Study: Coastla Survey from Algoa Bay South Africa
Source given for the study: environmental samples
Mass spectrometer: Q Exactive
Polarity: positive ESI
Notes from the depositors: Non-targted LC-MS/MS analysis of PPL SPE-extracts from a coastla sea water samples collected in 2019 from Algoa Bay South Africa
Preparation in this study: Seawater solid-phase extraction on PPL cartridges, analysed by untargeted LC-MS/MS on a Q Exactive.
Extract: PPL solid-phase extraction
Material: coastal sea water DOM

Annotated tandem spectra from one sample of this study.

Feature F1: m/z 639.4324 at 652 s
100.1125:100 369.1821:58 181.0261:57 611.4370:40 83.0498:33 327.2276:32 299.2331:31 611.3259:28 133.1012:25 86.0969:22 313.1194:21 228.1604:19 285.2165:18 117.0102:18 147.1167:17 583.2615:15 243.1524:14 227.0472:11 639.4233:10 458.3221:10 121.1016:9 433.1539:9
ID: Ion C33H59N4O8+, likely [M+H]+ of C33H58N4O8; structure open. Class: Peptidomimetics. Confidence 0.94.
Assigned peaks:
83.0498: C5H7O+
86.0969: C5H12N+
100.1125: C6H14N+
147.1167: C11H15+
228.1604: C12H22NO3+
299.2331: C16H31N2O3+
313.1194: C17H17N2O4+
327.2276: C17H31N2O4+
458.3221: C23H44N3O6+ (loss of C10H15NO2)
611.4370: C32H59N4O7+ (loss of CO)
Structure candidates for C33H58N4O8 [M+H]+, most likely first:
Sporidesmolide-I, CC(C)CC1N=C(O)C(C(C)C)N=C(O)C(C(C)C)OC(=O)C(CC(C)C)N(C)C(=O)C(C(C)C)N=C(O)C(C(C)C)OC1=O, p=7%
CC(C)CC1NC(=O)C(C(C)C)NC(=O)CC(C)COC(=O)C(CC(C)C)N(C)C(=O)C(C(C)C)NC(=O)C(C(C)C)OC1=O, p=6%
other, p=87%

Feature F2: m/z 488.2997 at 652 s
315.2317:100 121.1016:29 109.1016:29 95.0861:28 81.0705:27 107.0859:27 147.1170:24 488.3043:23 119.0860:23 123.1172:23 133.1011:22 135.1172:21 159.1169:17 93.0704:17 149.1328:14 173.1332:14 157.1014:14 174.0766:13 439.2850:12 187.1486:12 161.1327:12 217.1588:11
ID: Ion formula C28H42NO6+; adduct and structure open. Confidence 0.94.
Assigned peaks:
81.0705: C6H9+
93.0704: C7H9+
95.0861: C7H11+
107.0859: C8H11+
109.1016: C8H13+
119.0860: C9H11+
123.1172: C9H15+
135.1172: C10H15+
147.1170: C11H15+
149.1328: C11H17+
157.1014: C12H13+
161.1327: C12H17+
173.1332: C13H17+
174.0766: C7H12NO4+
187.1486: C14H19+
217.1588: C15H21O+
315.2317: C21H31O2+ (loss of C7H11NO4)
488.3043: C28H42NO6+ (precursor)

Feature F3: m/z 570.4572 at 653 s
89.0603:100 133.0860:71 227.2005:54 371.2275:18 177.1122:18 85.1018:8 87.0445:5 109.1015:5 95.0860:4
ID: Ion C29H64NO9+, likely [M+NH4]+ of C29H60O9; structure open. Confidence 0.93.
Assigned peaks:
85.1018: C6H13+
87.0445: C4H7O2+
89.0603: C4H9O2+
95.0860: C7H11+
109.1015: C8H13+
177.1122: C8H17O4+
227.2005: C14H27O2+
371.2275: C16H35O9+ (loss of C13H29N)
Structure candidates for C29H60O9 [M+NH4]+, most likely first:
CCCCCCCCCCCCCOCCOCCOCCOCCOCCOCCOCCOCCO, p=30%
CC(C)CCCCCCCCCCOCCOCCOCCOCCOCCOCCOCCOCCO, p=7%
other, p=63%

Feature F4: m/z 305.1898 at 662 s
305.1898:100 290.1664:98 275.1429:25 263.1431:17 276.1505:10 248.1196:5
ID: Ion formula C22H25O+; adduct and structure open. Confidence 0.98.
Assigned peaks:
263.1431: C19H19O+ (loss of C3H6)
275.1429: C20H19O+ (loss of C2H6)
276.1505: C20H20O+•
290.1664: C21H22O+•
305.1898: C22H25O+ (precursor)

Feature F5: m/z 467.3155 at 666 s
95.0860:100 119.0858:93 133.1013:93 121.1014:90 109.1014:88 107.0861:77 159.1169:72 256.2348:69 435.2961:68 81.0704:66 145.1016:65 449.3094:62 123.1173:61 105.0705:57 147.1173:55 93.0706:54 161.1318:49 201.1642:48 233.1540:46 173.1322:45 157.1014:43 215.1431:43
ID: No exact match. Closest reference: enoxolone, CC1(C(=O)O)CCC2(C)CCC3(C)C(=CC(=O)C4C5(C)CCC(O)C(C)(C)C5CCC43C)C2C1 ([M+H-H2O]+ 453.3363), shifted by +13.9793 (+O -H2). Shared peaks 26, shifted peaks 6. Ion formula C30H43O4+. Treat the relationship as a lead only.
Assigned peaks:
81.0704: C6H9+
93.0706: C7H9+
95.0860: C7H11+
105.0705: C8H9+
107.0861: C8H11+
109.1014: C8H13+
119.0858: C9H11+
123.1173: C9H15+
147.1173: C11H15+
157.1014: C12H13+
161.1318: C12H17+
173.1322: C13H17+
201.1642: C15H21+
215.1431: C15H19O+

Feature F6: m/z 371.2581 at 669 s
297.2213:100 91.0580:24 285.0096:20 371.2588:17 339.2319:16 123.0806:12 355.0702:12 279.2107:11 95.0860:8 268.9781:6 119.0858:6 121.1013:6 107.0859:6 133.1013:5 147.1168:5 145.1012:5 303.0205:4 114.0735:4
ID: Ion formula C24H35O3+; adduct and structure open. Confidence 0.95.
Assigned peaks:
95.0860: C7H11+
107.0859: C8H11+
119.0858: C9H11+
147.1168: C11H15+
279.2107: C21H27+ (loss of C3H8O3)
297.2213: C21H29O+ (loss of C3H6O2)
339.2319: C23H31O2+ (loss of CH4O)
371.2588: C24H35O3+ (precursor)

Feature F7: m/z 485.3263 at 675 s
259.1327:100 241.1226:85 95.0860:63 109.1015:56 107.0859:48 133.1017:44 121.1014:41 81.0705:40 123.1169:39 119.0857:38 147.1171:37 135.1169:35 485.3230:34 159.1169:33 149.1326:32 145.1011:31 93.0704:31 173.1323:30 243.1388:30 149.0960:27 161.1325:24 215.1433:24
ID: Ion formula C30H45O5+; adduct and structure open. Confidence 1.00.
Assigned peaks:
81.0705: C6H9+
93.0704: C7H9+
95.0860: C7H11+
107.0859: C8H11+
109.1015: C8H13+
119.0857: C9H11+
123.1169: C9H15+
135.1169: C10H15+
147.1171: C11H15+
149.0960: C10H13O+
149.1326: C11H17+
161.1325: C12H17+
173.1323: C13H17+
215.1433: C15H19O+
241.1226: C16H17O2+
243.1388: C16H19O2+
259.1327: C16H19O3+
485.3230: C30H45O5+ (precursor)

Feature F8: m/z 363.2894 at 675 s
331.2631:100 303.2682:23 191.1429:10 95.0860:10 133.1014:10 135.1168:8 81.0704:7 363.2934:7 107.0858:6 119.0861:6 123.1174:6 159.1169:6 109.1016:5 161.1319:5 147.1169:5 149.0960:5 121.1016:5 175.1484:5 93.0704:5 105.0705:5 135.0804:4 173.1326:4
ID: Ion formula C23H39O3+; adduct and structure open. Confidence 1.00.
Assigned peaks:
81.0704: C6H9+
93.0704: C7H9+
95.0860: C7H11+
105.0705: C8H9+
107.0858: C8H11+
109.1016: C8H13+
119.0861: C9H11+
123.1174: C9H15+
135.1168: C10H15+
147.1169: C11H15+
149.0960: C10H13O+
161.1319: C12H17+
173.1326: C13H17+ (loss of C10H22O3)
175.1484: C13H19+ (loss of C10H20O3)
191.1429: C13H19O+ (loss of C10H20O2)
303.2682: C21H35O+ (loss of C2H4O2)
331.2631: C22H35O2+ (loss of CH4O)
363.2934: C23H39O3+ (precursor)

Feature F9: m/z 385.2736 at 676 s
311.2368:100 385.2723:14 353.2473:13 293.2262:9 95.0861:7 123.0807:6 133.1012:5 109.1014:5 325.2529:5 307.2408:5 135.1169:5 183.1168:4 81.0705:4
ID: Ion formula C25H37O3+; adduct and structure open. Confidence 1.00.
Assigned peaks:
81.0705: C6H9+
95.0861: C7H11+
109.1014: C8H13+
135.1169: C10H15+
183.1168: C14H15+
293.2262: C22H29+ (loss of C3H8O3)
311.2368: C22H31O+ (loss of C3H6O2)
325.2529: C23H33O+ (loss of C2H4O2)
353.2473: C24H33O2+ (loss of CH4O)
385.2723: C25H37O3+ (precursor)

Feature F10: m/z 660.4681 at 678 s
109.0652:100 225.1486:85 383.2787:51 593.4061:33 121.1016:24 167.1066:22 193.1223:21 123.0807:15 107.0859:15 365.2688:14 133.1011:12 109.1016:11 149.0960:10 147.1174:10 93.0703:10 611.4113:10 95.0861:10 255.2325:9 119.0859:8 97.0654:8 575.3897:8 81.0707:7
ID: Ion C35H66NO10+, likely [M+NH4]+ of C35H62O10; structure open. Confidence 0.99.
Assigned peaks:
81.0707: C6H9+
93.0703: C7H9+
95.0861: C7H11+
97.0654: C6H9O+
107.0859: C8H11+
109.0652: C7H9O+
109.1016: C8H13+
119.0859: C9H11+
147.1174: C11H15+
149.0960: C10H13O+
167.1066: C10H15O2+
193.1223: C12H17O2+
225.1486: C13H21O3+
255.2325: C16H31O2+
365.2688: C22H37O4+
383.2787: C22H39O5+
593.4061: C34H57O8+ (loss of CH9NO2)

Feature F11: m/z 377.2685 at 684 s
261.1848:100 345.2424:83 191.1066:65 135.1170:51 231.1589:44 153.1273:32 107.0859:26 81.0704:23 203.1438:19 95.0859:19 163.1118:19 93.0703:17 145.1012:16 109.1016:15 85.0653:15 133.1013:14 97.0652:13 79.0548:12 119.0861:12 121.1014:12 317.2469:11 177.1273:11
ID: Ion formula C23H37O4+; adduct and structure open. Confidence 0.99.
Assigned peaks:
79.0548: C6H7+
81.0704: C6H9+
85.0653: C5H9O+
93.0703: C7H9+
95.0859: C7H11+
97.0652: C6H9O+
107.0859: C8H11+
109.1016: C8H13+
119.0861: C9H11+
135.1170: C10H15+
153.1273: C10H17O+
163.1118: C11H15O+
177.1273: C12H17O+
191.1066: C12H15O2+ (loss of C11H22O2)
203.1438: C14H19O+ (loss of C9H18O3)
231.1589: C12H23O4+ (loss of C11H14)
261.1848: C17H25O2+ (loss of C6H12O2)
317.2469: C21H33O2+ (loss of C2H4O2)
345.2424: C22H33O3+ (loss of CH4O)

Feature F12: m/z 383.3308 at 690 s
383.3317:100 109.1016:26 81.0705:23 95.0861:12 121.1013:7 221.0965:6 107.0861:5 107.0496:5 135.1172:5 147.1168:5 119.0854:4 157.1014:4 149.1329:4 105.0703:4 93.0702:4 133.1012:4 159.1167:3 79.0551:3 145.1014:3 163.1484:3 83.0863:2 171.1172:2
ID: Ion formula C27H43O+; adduct and structure open. Confidence 1.00.
Assigned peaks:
79.0551: C6H7+
81.0705: C6H9+
83.0863: C6H11+
93.0702: C7H9+
95.0861: C7H11+
105.0703: C8H9+
107.0496: C7H7O+
107.0861: C8H11+
109.1016: C8H13+
119.0854: C9H11+
135.1172: C10H15+
147.1168: C11H15+
149.1329: C11H17+
157.1014: C12H13+
163.1484: C12H19+
171.1172: C13H15+
383.3317: C27H43O+ (precursor)
Structure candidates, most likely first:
alfacalcidol, C=C1C(=CC=C2CCCC3(C)C2CCC3C(C)CCCC(C)C)CC(O)CC1O as [M+H-H2O]+, p=37%
CC(C)CCCC(C)C1CCC2C3=CC=C4CC(=O)CCC4(C)C3CCC21C as [M+H]+, p=7%
25-Dehydrovitamin D3, C=C(C)CCCC(C)C1CCC2C(=CC=C3CC(O)CCC3=C)CCCC21C as [M+H]+, p=5%
Calcidiol, C=C1CCC(O)CC1=CC=C1CCCC2(C)C1CCC2C(C)CCCC(C)(C)O as [M+H-H2O]+, p=4%
CC(C=CC1CC1C)C1CCC2C3CCC4=CC(O)CCC4(C)C3CCC12C as [M+H]+, p=3%
other, p=44%

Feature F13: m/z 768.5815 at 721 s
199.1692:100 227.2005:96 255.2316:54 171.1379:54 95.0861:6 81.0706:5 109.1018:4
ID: Ion C40H82NO12+, likely [M+NH4]+ of C40H78O12; structure open. Class: Glycerolipids. Confidence 0.98.
Assigned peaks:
81.0706: C6H9+
95.0861: C7H11+
109.1018: C8H13+
171.1379: C10H19O2+
199.1692: C12H23O2+
227.2005: C14H27O2+
255.2316: C16H31O2+
Structure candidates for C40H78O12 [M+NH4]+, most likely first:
CCCCCCCCCCCC(=O)OCCOCCOCCOCCOCCOCCOCCOCCOCCOC(=O)CCCCCCCCC, p=44%
CCCCCCCCCCCCCC(=O)OCCOCCOCCOCCOCCOCCOCCOCCOCCOC(=O)CCCCCCC (in silico), p=8%
other, p=48%

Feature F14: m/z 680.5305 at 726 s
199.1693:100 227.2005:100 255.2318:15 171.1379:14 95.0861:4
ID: Ion C36H74NO10+, likely [M+NH4]+ of C36H70O10; structure open. Class: Fatty Acyls. Confidence 0.97.
Assigned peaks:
95.0861: C7H11+
171.1379: C10H19O2+
199.1693: C12H23O2+
227.2005: C14H27O2+
255.2318: C16H31O2+
Structure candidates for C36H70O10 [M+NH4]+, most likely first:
CCCCCCCCCCCC(=O)OCCOCCOCCOCCOCCOCCOCCOC(=O)CCCCCCCCC, p=50%
CCCCCCCCCCCCCC(=O)OCCOCCOCCOCCOCCOCCOCCOC(=O)CCCCCCC (in silico), p=6%
other, p=44%

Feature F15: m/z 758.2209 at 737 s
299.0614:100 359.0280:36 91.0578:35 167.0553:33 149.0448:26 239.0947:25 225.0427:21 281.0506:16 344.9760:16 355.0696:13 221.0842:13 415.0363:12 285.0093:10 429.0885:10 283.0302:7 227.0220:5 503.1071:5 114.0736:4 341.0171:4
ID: No annotation.

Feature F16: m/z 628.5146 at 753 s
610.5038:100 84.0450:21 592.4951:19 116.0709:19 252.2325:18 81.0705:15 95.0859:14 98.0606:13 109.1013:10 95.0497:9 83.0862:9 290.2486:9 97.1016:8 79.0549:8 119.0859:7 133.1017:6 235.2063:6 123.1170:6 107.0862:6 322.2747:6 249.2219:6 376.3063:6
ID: Ion C36H70NO7+, likely [M+H]+ of C36H69NO7; structure open. Confidence 0.86.
Assigned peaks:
79.0549: C6H7+
81.0705: C6H9+
83.0862: C6H11+
84.0450: C4H6NO+
95.0497: C6H7O+
95.0859: C7H11+
97.1016: C7H13+
98.0606: C5H8NO+
107.0862: C8H11+
109.1013: C8H13+
116.0709: C5H10NO2+
119.0859: C9H11+
123.1170: C9H15+
235.2063: C16H27O+
249.2219: C17H29O+
252.2325: C16H30NO+
290.2486: C19H32NO+
322.2747: C20H36NO2+
376.3063: C20H42NO5+
592.4951: C36H66NO5+ (loss of 2 H2O)
610.5038: C36H68NO6+ (loss of H2O)

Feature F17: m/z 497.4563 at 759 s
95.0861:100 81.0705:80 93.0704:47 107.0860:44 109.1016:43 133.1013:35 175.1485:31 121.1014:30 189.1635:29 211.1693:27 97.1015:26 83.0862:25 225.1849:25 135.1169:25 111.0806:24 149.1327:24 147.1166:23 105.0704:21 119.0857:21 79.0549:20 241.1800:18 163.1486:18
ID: Tentative composition C31H61O4+. Confidence 0.77.
Assigned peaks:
79.0549: C6H7+
81.0705: C6H9+
83.0862: C6H11+
93.0704: C7H9+
95.0861: C7H11+
97.1015: C7H13+
105.0704: C8H9+
107.0860: C8H11+
109.1016: C8H13+
111.0806: C7H11O+
119.0857: C9H11+
135.1169: C10H15+
147.1166: C11H15+
149.1327: C11H17+
163.1486: C12H19+
175.1485: C13H19+
189.1635: C14H21+
211.1693: C13H23O2+
225.1849: C14H25O2+
241.1800: C14H25O3+

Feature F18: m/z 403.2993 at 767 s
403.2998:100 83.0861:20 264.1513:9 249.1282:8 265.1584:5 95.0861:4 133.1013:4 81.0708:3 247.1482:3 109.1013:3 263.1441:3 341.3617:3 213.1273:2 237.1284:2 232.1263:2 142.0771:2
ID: Precursor ion composition C29H39O+; no structure assigned.
Assigned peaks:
81.0708: C6H9+
83.0861: C6H11+
95.0861: C7H11+
109.1013: C8H13+
142.0771: C11H10+•
213.1273: C15H17O+ (loss of C14H22)
237.1284: C17H17O+ (loss of C12H22)
247.1482: C19H19+ (loss of C10H20O)
249.1282: C18H17O+ (loss of C11H22)
263.1441: C19H19O+ (loss of C10H20)
264.1513: C19H20O+•
265.1584: C19H21O+ (loss of C10H18)
403.2998: C29H39O+ (precursor)

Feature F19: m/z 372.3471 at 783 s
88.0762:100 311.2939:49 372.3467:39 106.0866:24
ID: Ion C22H46NO3+, likely [M+H]+ of C22H45NO3; structure open. Class: Fatty Acyls. Confidence 0.99.
Assigned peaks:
88.0762: C4H10NO+
106.0866: C4H12NO2+
311.2939: C20H39O2+ (loss of C2H7NO)
372.3467: C22H46NO3+ (precursor)
Structure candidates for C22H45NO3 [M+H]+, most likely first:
N,N-bis(2-hydroxyethyl)octadecanamide, CCCCCCCCCCCCCCCCCC(=O)N(CCO)CCO, p=19%
2-(2-hydroxyethylamino)ethyl octadecanoate, CCCCCCCCCCCCCCCCCC(=O)OCCNCCO, p=19%
other, p=62%

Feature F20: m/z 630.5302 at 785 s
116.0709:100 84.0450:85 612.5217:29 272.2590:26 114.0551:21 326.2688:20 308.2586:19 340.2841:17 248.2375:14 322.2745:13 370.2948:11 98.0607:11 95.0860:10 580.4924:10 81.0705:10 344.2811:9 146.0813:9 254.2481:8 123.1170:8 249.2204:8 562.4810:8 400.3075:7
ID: Ion C36H72NO7+, likely [M+H]+ of C36H71NO7; structure open. Confidence 0.81.
Assigned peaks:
81.0705: C6H9+
84.0450: C4H6NO+
95.0860: C7H11+
98.0607: C5H8NO+
114.0551: C5H8NO2+
116.0709: C5H10NO2+
123.1170: C9H15+
146.0813: C6H12NO3+
248.2375: C17H30N+
254.2481: C16H32NO+
272.2590: C16H34NO2+
308.2586: C19H34NO2+
322.2745: C20H36NO2+
326.2688: C19H36NO3+
340.2841: C20H38NO3+
344.2811: C19H38NO4+
370.2948: C21H40NO4+
400.3075: C22H42NO5+
580.4924: C35H66NO5+ (loss of CH6O2)
612.5217: C36H70NO6+ (loss of H2O)
